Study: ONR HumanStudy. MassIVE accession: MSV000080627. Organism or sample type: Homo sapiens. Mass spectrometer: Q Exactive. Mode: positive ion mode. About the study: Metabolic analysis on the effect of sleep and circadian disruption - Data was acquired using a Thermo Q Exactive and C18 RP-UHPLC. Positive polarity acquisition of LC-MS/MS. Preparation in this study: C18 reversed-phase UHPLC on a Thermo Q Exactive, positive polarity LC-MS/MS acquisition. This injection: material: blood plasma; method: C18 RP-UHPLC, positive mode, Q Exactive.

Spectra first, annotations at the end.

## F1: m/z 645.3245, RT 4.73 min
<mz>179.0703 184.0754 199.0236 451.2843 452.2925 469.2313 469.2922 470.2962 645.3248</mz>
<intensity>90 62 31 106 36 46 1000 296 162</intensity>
<ann>"C10H11O3+" "" "" "" "" "" "C27H42NaO5+" "" "C33H50NaO11+ precursor"</ann>
## F2: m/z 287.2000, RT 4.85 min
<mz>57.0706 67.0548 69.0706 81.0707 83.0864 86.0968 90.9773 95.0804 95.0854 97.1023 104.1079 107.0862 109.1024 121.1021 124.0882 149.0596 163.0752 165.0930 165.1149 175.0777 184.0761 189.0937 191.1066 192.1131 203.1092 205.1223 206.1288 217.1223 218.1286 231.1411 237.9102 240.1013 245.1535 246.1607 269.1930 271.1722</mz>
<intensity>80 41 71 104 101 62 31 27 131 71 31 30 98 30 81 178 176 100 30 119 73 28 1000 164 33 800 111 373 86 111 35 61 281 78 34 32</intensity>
<ann>"C4H9+" "C5H7+" "C5H9+" "C6H9+" "C6H11+" "" "" "" "C7H11+" "" "" "" "" "" "" "C9H9O2+" "C10H11O2+" "" "" "" "" "" "C12H15O2+ loss of C7H12" "C12H16O2+•" "" "C13H17O2+ loss of C6H10" "C13H18O2+•" "C14H17O2+ loss of C5H10" "" "" "" "" "C16H21O2+ loss of C3H6" "" "" ""</ann>
## F3: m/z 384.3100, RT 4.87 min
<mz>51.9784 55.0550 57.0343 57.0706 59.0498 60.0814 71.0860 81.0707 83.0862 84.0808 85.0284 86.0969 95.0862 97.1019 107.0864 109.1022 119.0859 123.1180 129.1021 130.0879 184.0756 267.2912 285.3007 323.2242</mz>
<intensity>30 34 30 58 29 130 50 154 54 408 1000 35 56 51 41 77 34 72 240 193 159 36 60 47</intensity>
<ann>"" "" "" "C4H9+" "" "C3H10N+" "C5H11+" "C6H9+" "C6H11+" "C5H10N+" "C4H5O2+" "" "C7H11+" "C7H13+" "C8H11+" "C8H13+" "" "" "" "" "" "" "" ""</ann>
## F4: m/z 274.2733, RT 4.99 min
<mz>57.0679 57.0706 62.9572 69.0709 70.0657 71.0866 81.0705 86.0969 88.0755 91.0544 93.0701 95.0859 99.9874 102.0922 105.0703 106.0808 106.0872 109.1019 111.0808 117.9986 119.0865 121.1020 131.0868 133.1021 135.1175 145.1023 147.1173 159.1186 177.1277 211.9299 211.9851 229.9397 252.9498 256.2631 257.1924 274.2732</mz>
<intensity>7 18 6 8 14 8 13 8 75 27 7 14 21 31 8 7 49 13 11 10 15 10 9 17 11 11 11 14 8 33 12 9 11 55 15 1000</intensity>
<ann>"" "C4H9+" "" "C5H9+" "" "C5H11+" "C6H9+" "" "" "" "C7H9+" "C7H11+" "" "" "" "" "" "C8H13+" "C7H11O+" "" "" "C9H13+" "" "" "C10H15+" "" "" "" "" "" "" "" "" "C16H34NO+ loss of H2O" "" "C16H36NO2+ precursor"</ann>
## F5: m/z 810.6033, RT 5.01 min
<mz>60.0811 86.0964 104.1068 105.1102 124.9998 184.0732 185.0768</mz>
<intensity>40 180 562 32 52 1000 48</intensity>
<ann>"C3H10N+" "C5H12N+" "C5H14NO+" "" "C2H6O4P+" "C5H15NO4P+" ""</ann>

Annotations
F1 (645.3245): C33H50NaO11+; most likely C33H50O11 as [M+Na]+. No structure assigned. Confidence 0.92.
F2 (287.2000): Composition C19H27O2+; not identified further. Confidence 0.99.
F3 (384.3100): Composition C22H42NO4+; not identified further. Confidence 1.00.
F4 (274.2733): Composition C16H36NO2+; not identified further.
F5 (810.6033): Level 3: PC 38:4 | C46H84NO8P | [M+H]+. Only the total of carbons and double bonds is known.
